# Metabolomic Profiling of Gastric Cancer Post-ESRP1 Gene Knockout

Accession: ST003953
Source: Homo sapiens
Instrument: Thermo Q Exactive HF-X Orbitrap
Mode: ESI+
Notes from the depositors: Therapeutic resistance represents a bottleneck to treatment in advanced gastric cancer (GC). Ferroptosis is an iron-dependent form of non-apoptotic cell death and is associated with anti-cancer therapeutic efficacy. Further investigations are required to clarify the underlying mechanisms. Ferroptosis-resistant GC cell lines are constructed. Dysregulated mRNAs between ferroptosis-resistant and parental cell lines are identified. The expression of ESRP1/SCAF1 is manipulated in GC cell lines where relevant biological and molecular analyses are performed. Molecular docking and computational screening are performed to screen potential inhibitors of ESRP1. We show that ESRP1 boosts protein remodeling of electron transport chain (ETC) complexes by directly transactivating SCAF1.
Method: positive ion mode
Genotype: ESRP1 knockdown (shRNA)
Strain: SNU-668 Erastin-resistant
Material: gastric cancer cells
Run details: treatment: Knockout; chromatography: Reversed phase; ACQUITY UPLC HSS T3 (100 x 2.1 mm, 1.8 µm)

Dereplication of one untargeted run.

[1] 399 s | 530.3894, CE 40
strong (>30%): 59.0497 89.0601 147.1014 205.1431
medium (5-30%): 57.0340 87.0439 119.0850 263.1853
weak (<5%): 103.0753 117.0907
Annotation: Likely formula C25H52O10 ([M+NH4]+, ion C25H56NO10+). Estimated probability 0.97.
Annotated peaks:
57.0340 C3H5O+
59.0497 C3H7O+
87.0439 C4H7O2+
89.0601 C4H9O2+
103.0753 C5H11O2+
117.0907 C6H13O2+
119.0850 C9H11+
147.1014 C7H15O3+
205.1431 C10H21O4+
263.1853 C13H27O5+
Structure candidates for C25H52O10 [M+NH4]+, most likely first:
CC(CO)OCC(C)OCC(C)OCC(C)OCC(C)OCC(C)OCC(C)OCCOCCO (in silico), p=0.08
COCC(O)COC(C)COC(C)COC(C)COC(C)COC(C)COC(C)COC(C)CO, p=0.03
none of these, p=0.89

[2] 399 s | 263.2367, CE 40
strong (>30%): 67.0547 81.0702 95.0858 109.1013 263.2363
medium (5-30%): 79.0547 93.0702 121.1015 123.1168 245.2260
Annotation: Composition C18H31O+; not identified further. Class: Fatty Acyls. Estimated probability 1.00.
Annotated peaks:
67.0547 C5H7+
79.0547 C6H7+
81.0702 C6H9+
93.0702 C7H9+
95.0858 C7H11+
109.1013 C8H13+
121.1015 C9H13+
123.1168 C9H15+
245.2260 C18H29+ (loss of H2O)
263.2363 C18H31O+ (precursor)

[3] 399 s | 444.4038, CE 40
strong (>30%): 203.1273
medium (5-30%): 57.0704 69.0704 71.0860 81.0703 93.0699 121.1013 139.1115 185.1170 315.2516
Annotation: Likely formula C26H50O4 ([M+NH4]+, ion C26H54NO4+). Class: Fatty Acyls. Estimated probability 0.91.
Annotated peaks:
57.0704 C4H9+
69.0704 C5H9+
71.0860 C5H11+
81.0703 C6H9+
93.0699 C7H9+
121.1013 C9H13+
139.1115 C9H15O+
185.1170 C10H17O3+
203.1273 C10H19O4+
Structure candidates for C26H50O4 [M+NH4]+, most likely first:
bis (2ethylhexyl) sebacate, CCCCC(CC)COC(=O)CCCCCCCCC(=O)OCC(CC)CCCC, p=0.22
Dioctyl sebacate, CCCCCCCCOC(=O)CCCCCCCCC(=O)OCCCCCCCC, p=0.08
none of these, p=0.70

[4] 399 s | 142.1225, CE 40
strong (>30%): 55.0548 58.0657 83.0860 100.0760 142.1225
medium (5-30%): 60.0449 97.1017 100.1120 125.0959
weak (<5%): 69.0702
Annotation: Composition C8H16NO+; not identified further. Estimated probability 0.99.
Annotated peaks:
55.0548 C4H7+ (loss of C4H9NO)
58.0657 C3H8N+ (loss of C5H8O)
60.0449 C2H6NO+ (loss of C6H10)
69.0702 C5H9+ (loss of C3H7NO)
83.0860 C6H11+ (loss of C2H5NO)
97.1017 C7H13+ (loss of CH3NO)
100.0760 C5H10NO+ (loss of C3H6)
100.1120 C6H14N+ (loss of C2H2O)
125.0959 C8H13O+ (loss of NH3)
142.1225 C8H16NO+ (precursor)

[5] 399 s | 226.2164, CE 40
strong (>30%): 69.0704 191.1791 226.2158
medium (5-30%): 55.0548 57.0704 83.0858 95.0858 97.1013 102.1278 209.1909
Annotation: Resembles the [M+H]+ spectrum of FA 18:1 amide (m/z 282.2791); the precursor differs by -C4H8. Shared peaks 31, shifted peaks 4. Formula C14H27NO, [M+H]+. Likely change: C4H8 fewer (shorter chain). The scaffold is a hypothesis.
Annotated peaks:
55.0548 C4H7+
57.0704 C4H9+
69.0704 C5H9+
83.0858 C6H11+
95.0858 C7H11+
97.1013 C7H13+
191.1791 C14H23+ (loss of H2O + NH3)
209.1909 C14H25O+ (loss of NH3)
226.2158 C14H28NO+ (precursor)

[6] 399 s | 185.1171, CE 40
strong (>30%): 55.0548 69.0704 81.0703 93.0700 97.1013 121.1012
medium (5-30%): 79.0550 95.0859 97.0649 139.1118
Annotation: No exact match. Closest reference: 4S-Hydroxy-2E-nonenal, CCCCCC(O)C=CC=O ([M+H]+ 157.1223), shifted by +27.9949 (+CO). (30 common, 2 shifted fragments) That gives C10H16O3 ([M+H]+). Treat the relationship as a lead only. Possibly an in-source product of 3.
Annotated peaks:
55.0548 C4H7+
69.0704 C5H9+
79.0550 C6H7+
81.0703 C6H9+
93.0700 C7H9+ (loss of C3H8O3)
95.0859 C7H11+ (loss of C3H6O3)
97.0649 C6H9O+ (loss of C4H8O2)
97.1013 C7H13+ (loss of C3H4O3)
121.1012 C9H13+ (loss of CH2O2 + H2O)
139.1118 C9H15O+ (loss of CH2O2)

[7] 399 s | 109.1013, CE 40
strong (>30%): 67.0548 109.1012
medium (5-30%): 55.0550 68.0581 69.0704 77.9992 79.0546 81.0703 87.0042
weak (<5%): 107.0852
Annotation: Composition C8H13+; not identified further. May be an in-source fragment. Estimated probability 1.00.
Annotated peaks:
55.0550 C4H7+ (loss of C4H6)
67.0548 C5H7+ (loss of C3H6)
69.0704 C5H9+ (loss of C3H4)
79.0546 C6H7+ (loss of C2H6)
81.0703 C6H9+ (loss of C2H4)
109.1012 C8H13+ (precursor)

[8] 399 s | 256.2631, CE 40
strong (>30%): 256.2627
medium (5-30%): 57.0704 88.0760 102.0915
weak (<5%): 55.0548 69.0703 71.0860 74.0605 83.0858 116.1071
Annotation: Neutral formula C16H33NO ([M+H]+); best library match Palmitamide, SMILES CCCCCCCCCCCCCCCC(N)=O. Lipid shorthand: FA 16:0 amide. Chain isomers are possible. (Fatty Acyls).
Annotated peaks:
55.0548 C4H7+
57.0704 C4H9+
69.0703 C5H9+
71.0860 C5H11+
74.0605 C3H8NO+
83.0858 C6H11+
88.0760 C4H10NO+
102.0915 C5H12NO+
116.1071 C6H14NO+
256.2627 C16H34NO+ (precursor)

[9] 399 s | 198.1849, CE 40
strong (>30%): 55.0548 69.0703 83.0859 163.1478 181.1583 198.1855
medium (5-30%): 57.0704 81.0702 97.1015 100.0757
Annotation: Composition C12H24NO+; not identified further. Class: Fatty Acyls. Estimated probability 1.00.
Annotated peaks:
55.0548 C4H7+
57.0704 C4H9+
69.0703 C5H9+
81.0702 C6H9+
83.0859 C6H11+
97.1015 C7H13+
100.0757 C5H10NO+ (loss of C7H14)
163.1478 C12H19+ (loss of H2O + NH3)
181.1583 C12H21O+ (loss of NH3)
198.1855 C12H24NO+ (precursor)
Structure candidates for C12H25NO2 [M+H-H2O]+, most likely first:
3-hydroxydodecanamide, CCCCCCCCCC(O)CC(N)=O, p=0.07
CCCCCCC(O)CCCCC(N)=O (in silico), p=0.03
none of these, p=0.90

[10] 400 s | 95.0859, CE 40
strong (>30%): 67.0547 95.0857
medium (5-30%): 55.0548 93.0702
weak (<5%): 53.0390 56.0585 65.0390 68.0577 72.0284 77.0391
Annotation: Composition C7H11+; not identified further. Estimated probability 1.00.
Annotated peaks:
53.0390 C4H5+ (loss of C3H6)
55.0548 C4H7+ (loss of C3H4)
67.0547 C5H7+ (loss of C2H4)
95.0857 C7H11+ (precursor)
Structure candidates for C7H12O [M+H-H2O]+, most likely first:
2E,4Z-Heptadien-1-ol, CCC=CC=CCO, p=0.13
none of these, p=0.87

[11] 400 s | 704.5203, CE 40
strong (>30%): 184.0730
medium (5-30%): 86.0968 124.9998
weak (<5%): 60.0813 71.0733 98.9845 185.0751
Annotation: PC 30:1, C38H74NO8P, [M+H]+; phosphatidylcholine by its class-specific fragments.
Annotated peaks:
60.0813 C3H10N+
86.0968 C5H12N+
124.9998 C2H6O4P+
184.0730 C5H15NO4P+

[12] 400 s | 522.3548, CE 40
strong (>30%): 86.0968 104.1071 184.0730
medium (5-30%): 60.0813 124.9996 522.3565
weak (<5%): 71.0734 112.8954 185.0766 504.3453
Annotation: LPC 18:1, C26H52NO7P, [M+H]+; lysophosphatidylcholine by its class-specific fragments.
Annotated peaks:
60.0813 C3H10N+
86.0968 C5H12N+
104.1071 C5H14NO+
124.9996 C2H6O4P+
184.0730 C5H15NO4P+
522.3565 C26H53NO7P+ (precursor)

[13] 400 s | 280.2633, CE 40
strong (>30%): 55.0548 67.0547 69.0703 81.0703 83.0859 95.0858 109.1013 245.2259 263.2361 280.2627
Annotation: Composition C18H34NO+; not identified further. Class: Fatty Acyls. May be an in-source fragment. Estimated probability 1.00.
Annotated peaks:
55.0548 C4H7+
67.0547 C5H7+
69.0703 C5H9+
81.0703 C6H9+
83.0859 C6H11+
95.0858 C7H11+
109.1013 C8H13+
245.2259 C18H29+ (loss of H2O + NH3)
263.2361 C18H31O+ (loss of NH3)
280.2627 C18H34NO+ (precursor)

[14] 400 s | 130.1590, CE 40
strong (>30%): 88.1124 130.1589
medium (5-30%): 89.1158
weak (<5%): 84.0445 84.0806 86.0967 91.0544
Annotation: Composition C8H20N+; not identified further. Class: Organonitrogen compounds. Estimated probability 1.00.
Annotated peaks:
88.1124 C5H14N+ (loss of C3H6)
130.1589 C8H20N+ (precursor)

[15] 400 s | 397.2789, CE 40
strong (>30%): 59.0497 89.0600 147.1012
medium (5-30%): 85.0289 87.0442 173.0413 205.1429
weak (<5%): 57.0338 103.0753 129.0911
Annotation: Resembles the [M+H]+ spectrum of PPG (7) (CC(O)COC(C)COC(C)COC(C)COC(C)COC(C)COC(C)CO, m/z 425.3109); the precursor differs by -C2H4. (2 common, 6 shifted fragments) Ion C19H41O8+, neutral C19H40O8. The formula is firmer than the structure.
Annotated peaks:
57.0338 C3H5O+
59.0497 C3H7O+
89.0600 C4H9O2+
129.0911 C7H13O2+
147.1012 C7H15O3+
205.1429 C10H21O4+

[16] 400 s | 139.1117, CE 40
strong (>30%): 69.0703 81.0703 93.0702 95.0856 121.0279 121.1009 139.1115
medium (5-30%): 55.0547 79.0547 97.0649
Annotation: Composition C9H15O+; not identified further. May be an in-source fragment. Estimated probability 1.00.
Annotated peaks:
55.0547 C4H7+ (loss of C5H8O)
69.0703 C5H9+ (loss of C4H6O)
79.0547 C6H7+ (loss of C3H8O)
81.0703 C6H9+ (loss of C3H6O)
93.0702 C7H9+ (loss of C2H6O)
95.0856 C7H11+ (loss of C2H4O)
97.0649 C6H9O+ (loss of C3H6)
121.1009 C9H13+ (loss of H2O)
139.1115 C9H15O+ (precursor)

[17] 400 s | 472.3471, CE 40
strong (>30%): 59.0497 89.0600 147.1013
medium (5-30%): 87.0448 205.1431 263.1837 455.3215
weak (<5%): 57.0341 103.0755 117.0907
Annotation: Likely formula C22H46O9 ([M+NH4]+, ion C22H50NO9+). Class: Organooxygen compounds. Estimated probability 0.99.
Annotated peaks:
57.0341 C3H5O+
59.0497 C3H7O+
87.0448 C4H7O2+
89.0600 C4H9O2+
103.0755 C5H11O2+
117.0907 C6H13O2+
147.1013 C7H15O3+
205.1431 C10H21O4+
455.3215 C22H47O9+ (loss of NH3)

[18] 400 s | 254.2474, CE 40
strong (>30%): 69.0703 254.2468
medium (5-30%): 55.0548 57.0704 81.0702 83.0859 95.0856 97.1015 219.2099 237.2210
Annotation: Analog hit: 16-hydroxypalmitic acid | O=C(O)CCCCCCCCCCCCCCCO | [M+H-H2O]+ | delta -0.9840 | +HN -O. (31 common, 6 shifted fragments) Ion formula C16H32NO+. Suggests O replaced by NH (such as acid to amide).
Annotated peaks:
55.0548 C4H7+
57.0704 C4H9+
69.0703 C5H9+
81.0702 C6H9+
83.0859 C6H11+
95.0856 C7H11+
97.1015 C7H13+
237.2210 C16H29O+ (loss of NH3)
254.2468 C16H32NO+ (precursor)

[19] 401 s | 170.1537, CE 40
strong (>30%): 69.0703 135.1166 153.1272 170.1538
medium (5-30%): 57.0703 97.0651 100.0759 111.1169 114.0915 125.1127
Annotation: Composition C10H20NO+; not identified further. Estimated probability 1.00.
Annotated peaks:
57.0703 C4H9+
69.0703 C5H9+
97.0651 C6H9O+ (loss of C4H11N)
100.0759 C5H10NO+ (loss of C5H10)
111.1169 C8H15+ (loss of C2H5NO)
114.0915 C6H12NO+ (loss of C4H8)
135.1166 C10H15+ (loss of H2O + NH3)
153.1272 C10H17O+ (loss of NH3)
170.1538 C10H20NO+ (precursor)

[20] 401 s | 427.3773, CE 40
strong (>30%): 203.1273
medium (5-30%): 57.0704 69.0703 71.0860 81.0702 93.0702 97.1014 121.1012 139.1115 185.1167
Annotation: Likely formula C26H50O4 ([M+H]+, ion C26H51O4+). Class: Fatty Acyls. Estimated probability 0.99.
Annotated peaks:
57.0704 C4H9+
69.0703 C5H9+
71.0860 C5H11+
81.0702 C6H9+
93.0702 C7H9+
97.1014 C7H13+
121.1012 C9H13+
139.1115 C9H15O+
185.1167 C10H17O3+
203.1273 C10H19O4+
Structure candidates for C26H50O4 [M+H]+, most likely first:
bis (2ethylhexyl) sebacate, CCCCC(CC)COC(=O)CCCCCCCCC(=O)OCC(CC)CCCC, p=0.11
Dioctyl sebacate, CCCCCCCCOC(=O)CCCCCCCCC(=O)OCCCCCCCC, p=0.08
none of these, p=0.81

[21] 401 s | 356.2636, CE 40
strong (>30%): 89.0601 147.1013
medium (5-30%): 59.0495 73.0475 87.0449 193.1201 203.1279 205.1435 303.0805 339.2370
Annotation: Likely formula C16H34O7 ([M+NH4]+, ion C16H38NO7+). Class: Organooxygen compounds. Estimated probability 0.95.
Annotated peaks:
59.0495 C3H7O+
87.0449 C4H7O2+
89.0601 C4H9O2+
147.1013 C7H15O3+
339.2370 C16H35O7+ (loss of NH3)
Structure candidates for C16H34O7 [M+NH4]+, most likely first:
CC(O)COC(C)COC(C)COC(C)COCCOCCO, p=0.14
OCCCOCCCOCCCOCCCOCCOCCO (in silico), p=0.04
none of these, p=0.82

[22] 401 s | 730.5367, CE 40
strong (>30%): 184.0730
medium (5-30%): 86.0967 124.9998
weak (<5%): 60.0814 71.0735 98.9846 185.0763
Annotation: PC 32:2, C40H76NO8P, [M+H]+; phosphatidylcholine by its class-specific fragments.
Annotated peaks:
60.0814 C3H10N+
86.0967 C5H12N+
124.9998 C2H6O4P+
184.0730 C5H15NO4P+

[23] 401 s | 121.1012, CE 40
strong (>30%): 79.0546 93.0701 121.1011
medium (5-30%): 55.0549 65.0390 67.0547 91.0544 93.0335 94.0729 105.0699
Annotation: Composition C9H13+; not identified further. Estimated probability 1.00.
Annotated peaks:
55.0549 C4H7+ (loss of C5H6)
65.0390 C5H5+ (loss of C4H8)
67.0547 C5H7+ (loss of C4H6)
79.0546 C6H7+ (loss of C3H6)
91.0544 C7H7+ (loss of C2H6)
93.0701 C7H9+ (loss of C2H4)
105.0699 C8H9+ (loss of CH4)
121.1011 C9H13+ (precursor)
Structure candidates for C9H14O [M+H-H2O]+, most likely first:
cyclonona-2,6-dien-1-ol, OC1C=CCCC=CCC1, p=0.06
nona-3,5,7-trien-2-ol, CC=CC=CC=CC(C)O, p=0.03
none of these, p=0.91

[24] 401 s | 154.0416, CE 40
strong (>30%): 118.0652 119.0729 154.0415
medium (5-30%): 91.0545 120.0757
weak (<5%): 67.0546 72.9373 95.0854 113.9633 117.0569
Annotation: Composition C8H9ClN+; not identified further. May be an in-source fragment. Estimated probability 0.99.
Annotated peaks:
67.0546 C5H7+ (loss of C3H2ClN)
91.0545 C7H7+ (loss of CH2ClN)
118.0652 C8H8N+ (loss of HCl)
119.0729 C8H9N+•
154.0415 C8H9ClN+ (precursor)

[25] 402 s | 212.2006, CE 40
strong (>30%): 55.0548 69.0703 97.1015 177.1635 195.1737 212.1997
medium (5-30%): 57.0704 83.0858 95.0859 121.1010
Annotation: Composition C13H26NO+; not identified further. Estimated probability 1.00.
Annotated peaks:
55.0548 C4H7+
57.0704 C4H9+
69.0703 C5H9+
83.0858 C6H11+
95.0859 C7H11+
97.1015 C7H13+
177.1635 C13H21+ (loss of H2O + NH3)
195.1737 C13H23O+ (loss of NH3)
212.1997 C13H26NO+ (precursor)

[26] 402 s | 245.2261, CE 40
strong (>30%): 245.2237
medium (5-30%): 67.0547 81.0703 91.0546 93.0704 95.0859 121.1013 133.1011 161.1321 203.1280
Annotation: Composition C18H29+; not identified further. Estimated probability 0.98.
Annotated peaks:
67.0547 C5H7+
81.0703 C6H9+
91.0546 C7H7+
93.0704 C7H9+
95.0859 C7H11+
121.1013 C9H13+
133.1011 C10H13+
161.1321 C12H17+ (loss of C6H12)

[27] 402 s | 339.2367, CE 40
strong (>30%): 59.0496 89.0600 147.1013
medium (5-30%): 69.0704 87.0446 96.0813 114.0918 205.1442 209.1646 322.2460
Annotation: Likely formula C16H34O7 ([M+H]+, ion C16H35O7+). Class: Organooxygen compounds. Estimated probability 0.98.
Annotated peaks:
59.0496 C3H7O+
69.0704 C5H9+
87.0446 C4H7O2+
89.0600 C4H9O2+
147.1013 C7H15O3+
205.1442 C10H21O4+
Structure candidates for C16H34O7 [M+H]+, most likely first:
CC(O)COC(C)COC(C)COC(C)COCCOCCO, p=0.09
CC(CO)OCC(C)OCC(C)OCC(C)OCCOCCO (in silico), p=0.03
none of these, p=0.88

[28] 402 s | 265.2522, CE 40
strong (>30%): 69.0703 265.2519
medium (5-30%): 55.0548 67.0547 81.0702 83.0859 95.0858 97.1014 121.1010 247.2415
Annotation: Composition C18H33O+; not identified further. Class: Fatty Acyls. Estimated probability 1.00.
Annotated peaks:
55.0548 C4H7+
67.0547 C5H7+
69.0703 C5H9+
81.0702 C6H9+
83.0859 C6H11+
95.0858 C7H11+
97.1014 C7H13+
121.1010 C9H13+
247.2415 C18H31+ (loss of H2O)
265.2519 C18H33O+ (precursor)

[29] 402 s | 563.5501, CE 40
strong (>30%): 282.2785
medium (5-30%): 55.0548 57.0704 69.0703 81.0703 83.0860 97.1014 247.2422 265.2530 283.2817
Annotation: Composition C36H71N2O2+; not identified further. Class: Fatty Acyls. Estimated probability 0.94.
Annotated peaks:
55.0548 C4H7+
57.0704 C4H9+
69.0703 C5H9+
81.0703 C6H9+
83.0860 C6H11+
97.1014 C7H13+
247.2422 C18H31+
265.2530 C18H33O+
282.2785 C18H36NO+

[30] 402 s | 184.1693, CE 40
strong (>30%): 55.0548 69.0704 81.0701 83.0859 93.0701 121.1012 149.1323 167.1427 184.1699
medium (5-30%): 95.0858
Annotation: Composition C11H22NO+; not identified further. Estimated probability 0.99.
Annotated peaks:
55.0548 C4H7+
69.0704 C5H9+
81.0701 C6H9+
83.0859 C6H11+
93.0701 C7H9+ (loss of C4H13NO)
95.0858 C7H11+ (loss of C4H11NO)
121.1012 C9H13+ (loss of C2H9NO)
149.1323 C11H17+ (loss of H2O + NH3)
167.1427 C11H19O+ (loss of NH3)
184.1699 C11H22NO+ (precursor)
Structure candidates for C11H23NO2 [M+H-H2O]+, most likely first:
3-hydroxyundecanamide, CCCCCCCCC(O)CC(N)=O, p=0.23
none of these, p=0.77

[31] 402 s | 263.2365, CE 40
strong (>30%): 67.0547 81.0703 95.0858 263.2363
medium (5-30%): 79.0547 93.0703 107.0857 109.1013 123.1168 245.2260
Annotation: Composition C18H31O+; not identified further. Class: Fatty Acyls. Estimated probability 1.00.
Annotated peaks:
67.0547 C5H7+
79.0547 C6H7+
81.0703 C6H9+
93.0703 C7H9+
95.0858 C7H11+
107.0857 C8H11+
109.1013 C8H13+
123.1168 C9H15+
245.2260 C18H29+ (loss of H2O)
263.2363 C18H31O+ (precursor)

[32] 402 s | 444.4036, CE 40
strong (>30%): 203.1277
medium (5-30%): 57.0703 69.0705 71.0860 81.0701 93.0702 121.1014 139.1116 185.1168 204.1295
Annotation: Likely formula C26H50O4 ([M+NH4]+, ion C26H54NO4+). Class: Fatty Acyls. Estimated probability 0.92.
Annotated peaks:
57.0703 C4H9+
69.0705 C5H9+
71.0860 C5H11+
81.0701 C6H9+
93.0702 C7H9+
121.1014 C9H13+
139.1116 C9H15O+
185.1168 C10H17O3+
203.1277 C10H19O4+
Structure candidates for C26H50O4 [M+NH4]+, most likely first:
bis (2ethylhexyl) sebacate, CCCCC(CC)COC(=O)CCCCCCCCC(=O)OCC(CC)CCCC, p=0.22
Dioctyl sebacate, CCCCCCCCOC(=O)CCCCCCCCC(=O)OCCCCCCCC, p=0.08
none of these, p=0.70

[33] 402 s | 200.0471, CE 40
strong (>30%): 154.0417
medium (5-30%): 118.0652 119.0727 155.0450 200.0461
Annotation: Fenclonine, C9H10ClNO2, [M+H]+, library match (level 2). SMILES NC(Cc1ccc(Cl)cc1)C(=O)O Regioisomers cannot be ruled out by MS2. Compound class: Carboxylic acids and derivatives.
Annotated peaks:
118.0652 C8H8N+ (loss of CH3ClO2)
119.0727 C8H9N+•
154.0417 C8H9ClN+ (loss of CH2O2)
200.0461 C9H11ClNO2+ (precursor)

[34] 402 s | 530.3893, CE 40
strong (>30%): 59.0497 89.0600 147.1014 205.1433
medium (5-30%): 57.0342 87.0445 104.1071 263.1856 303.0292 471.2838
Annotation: Likely formula C25H52O10 ([M+NH4]+, ion C25H56NO10+). Estimated probability 0.96.
Annotated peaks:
57.0342 C3H5O+
59.0497 C3H7O+
87.0445 C4H7O2+
89.0600 C4H9O2+
147.1014 C7H15O3+
205.1433 C10H21O4+
263.1856 C13H27O5+
Structure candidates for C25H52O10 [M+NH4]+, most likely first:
CC(CO)OCC(C)OCC(C)OCC(C)OCC(C)OCC(C)OCC(C)OCCOCCO (in silico), p=0.08
COCC(O)COC(C)COC(C)COC(C)COC(C)COC(C)COC(C)COC(C)CO, p=0.03
none of these, p=0.89

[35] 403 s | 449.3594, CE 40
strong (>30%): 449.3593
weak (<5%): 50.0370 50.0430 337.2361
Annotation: Likely formula C26H50O4 ([M+Na]+, ion C26H50NaO4+). Class: Fatty Acyls. Estimated probability 0.93.
Annotated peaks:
337.2361 C18H34NaO4+
449.3593 C26H50NaO4+ (precursor)
Structure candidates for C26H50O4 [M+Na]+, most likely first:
Dioctyl sebacate, CCCCCCCCOC(=O)CCCCCCCCC(=O)OCCCCCCCC, p=0.27
bis (2ethylhexyl) sebacate, CCCCC(CC)COC(=O)CCCCCCCCC(=O)OCC(CC)CCCC, p=0.13
bis(6-methylheptyl) decanedioate, CC(C)CCCCCOC(=O)CCCCCCCCC(=O)OCCCCCC(C)C, p=0.11
bis(6-methylheptyl) 2,3-di(propan-2-yl)butanedioate, CC(C)CCCCCOC(=O)C(C(C)C)C(C(=O)OCCCCCC(C)C)C(C)C, p=0.04
10-O-(2-ethylhexyl) 1-O-octyl decanedioate, CCCCCCCCOC(=O)CCCCCCCCC(=O)OCC(CC)CCCC, p=0.04
none of these, p=0.41

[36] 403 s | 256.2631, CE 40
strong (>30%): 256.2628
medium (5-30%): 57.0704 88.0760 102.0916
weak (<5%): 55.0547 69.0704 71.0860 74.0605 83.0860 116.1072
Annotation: Neutral formula C16H33NO ([M+H]+); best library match Palmitamide, SMILES CCCCCCCCCCCCCCCC(N)=O. Chain, branch and double-bond positions are not determined. (Lipids and lipid-like molecules / Fatty Acyls).
Annotated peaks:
55.0547 C4H7+
57.0704 C4H9+
69.0704 C5H9+
71.0860 C5H11+
74.0605 C3H8NO+
83.0860 C6H11+
88.0760 C4H10NO+
102.0916 C5H12NO+
116.1072 C6H14NO+
256.2628 C16H34NO+ (precursor)

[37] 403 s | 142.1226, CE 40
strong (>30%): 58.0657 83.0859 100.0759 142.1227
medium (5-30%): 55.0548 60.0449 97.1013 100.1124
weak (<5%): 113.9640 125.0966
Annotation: Composition C8H16NO+; not identified further. Estimated probability 0.99.
Annotated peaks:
55.0548 C4H7+ (loss of C4H9NO)
58.0657 C3H8N+ (loss of C5H8O)
60.0449 C2H6NO+ (loss of C6H10)
83.0859 C6H11+ (loss of C2H5NO)
97.1013 C7H13+ (loss of CH3NO)
100.0759 C5H10NO+ (loss of C3H6)
100.1124 C6H14N+ (loss of C2H2O)
125.0966 C8H13O+ (loss of NH3)
142.1227 C8H16NO+ (precursor)

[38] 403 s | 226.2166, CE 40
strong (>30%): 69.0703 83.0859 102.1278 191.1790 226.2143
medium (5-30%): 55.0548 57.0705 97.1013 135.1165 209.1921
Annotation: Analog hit: FA 18:1 amide | [M+H]+ | delta -56.0626 | -C4H8. (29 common, 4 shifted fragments) Formula C14H27NO, [M+H]+. Probably C4H8 fewer (shorter chain); the site is not known. The link is tentative.
Annotated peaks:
55.0548 C4H7+
57.0705 C4H9+
69.0703 C5H9+
83.0859 C6H11+
97.1013 C7H13+
191.1790 C14H23+ (loss of H2O + NH3)
226.2143 C14H28NO+ (precursor)
